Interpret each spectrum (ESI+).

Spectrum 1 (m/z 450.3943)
{109.1012, 11} C8H13+, {154.1226, 66} C9H16NO+
{186.1487, 100} C10H20NO2+
-> The ion is C28H52NO3+. Retention 722 s.

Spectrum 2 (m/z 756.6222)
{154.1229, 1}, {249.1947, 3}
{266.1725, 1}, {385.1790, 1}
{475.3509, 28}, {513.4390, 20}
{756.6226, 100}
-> Not annotated. Retention 726 s.

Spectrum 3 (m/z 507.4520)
{81.0699, 5} C6H9+, {95.0856, 5} C7H11+
{163.1480, 8} C12H19+, {180.1746, 20} C12H22N+
{208.1695, 5} C13H22NO+, {226.1802, 100} C13H24NO2+
{243.2068, 18} C13H27N2O2+
-> The ion is C31H59N2O3+. Retention 725 s.

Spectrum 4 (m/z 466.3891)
{79.0544, 4} C6H7+, {81.0700, 7} C6H9+
{83.0857, 11} C6H11+, {93.0699, 4} C7H9+
{95.0856, 6} C7H11+, {97.1012, 19} C7H13+
{107.0856, 13} C8H11+, {109.1012, 5} C8H13+
{121.1014, 4} C9H13+, {124.1122, 5} C8H14N+
{125.0962, 23} C8H13O+, {135.0805, 11} C9H11O+
{135.1169, 4} C10H15+, {142.1226, 5} C8H16NO+
{153.0911, 13} C9H13O2+, {170.1176, 100} C9H16NO2+
{202.1438, 23} C10H20NO3+, {203.1277, 14} C10H19O4+
{247.2422, 8} C18H31+, {265.2528, 9} C18H33O+
{282.2793, 33} C18H36NO+ (loss of C10H16O3)
-> The ion is C28H52NO4+. Retention 722 s.

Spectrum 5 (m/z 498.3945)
{135.0804, 5} C9H11O+, {148.0756, 13} C9H10NO+
{149.0597, 6} C9H9O2+, {188.1066, 4} C12H14NO+
{191.1066, 30} C12H15O2+, {216.1384, 100} C14H18NO+
{217.1224, 7} C14H17O2+, {234.1488, 10} C14H20NO2+
{334.3111, 4} C22H40NO+ (loss of C10H12O2), {498.3939, 4} precursor
-> Ion formula probably C32H52NO3+. Retention 726 s.

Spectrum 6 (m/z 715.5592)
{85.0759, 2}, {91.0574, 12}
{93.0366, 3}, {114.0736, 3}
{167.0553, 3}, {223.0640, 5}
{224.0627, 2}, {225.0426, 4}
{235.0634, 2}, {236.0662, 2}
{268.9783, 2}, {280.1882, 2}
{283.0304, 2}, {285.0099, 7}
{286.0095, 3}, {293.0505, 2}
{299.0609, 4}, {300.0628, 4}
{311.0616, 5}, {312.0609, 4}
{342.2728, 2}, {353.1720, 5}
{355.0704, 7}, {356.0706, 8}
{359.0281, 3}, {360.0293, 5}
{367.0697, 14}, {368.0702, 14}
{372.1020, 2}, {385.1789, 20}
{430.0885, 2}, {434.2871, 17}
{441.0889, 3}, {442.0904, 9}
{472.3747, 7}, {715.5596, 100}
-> Unknown. Retention 723 s.

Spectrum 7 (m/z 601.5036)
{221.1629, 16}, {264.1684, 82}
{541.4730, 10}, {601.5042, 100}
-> Not annotated. Retention 731 s.

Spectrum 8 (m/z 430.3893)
{81.0701, 6} C6H9+, {83.0858, 4} C6H11+
{85.1014, 5} C6H13+, {95.0856, 6} C7H11+
{98.0965, 26} C6H12N+, {109.1015, 6} C8H13+
{116.1069, 10} C6H14NO+, {156.1384, 33} C9H18NO+
{174.1489, 100} C9H20NO2+, {297.2792, 50} C19H37O2+ (loss of C6H15NO2)
{311.2943, 6} C20H39O2+ (loss of C5H13NO2), {430.3902, 75} precursor
-> Likely formula C25H51NO4 ([M+H]+, ion C25H52NO4+). Class: Fatty Acyls. Retention 733 s.
Structure candidates for C25H51NO4 [M+H]+, most likely first: CCCCCCCCCCCCCCCC(=O)OC(C)CN(CC(C)O)CC(C)O (in silico) (0.19); none of these (0.81)

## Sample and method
Acquired on: Q Exactive
This injection: method: C18 reverse phase, Q Exactive, positive ESI; run type: blank
Project: Lab ETNP 2017 and 2018
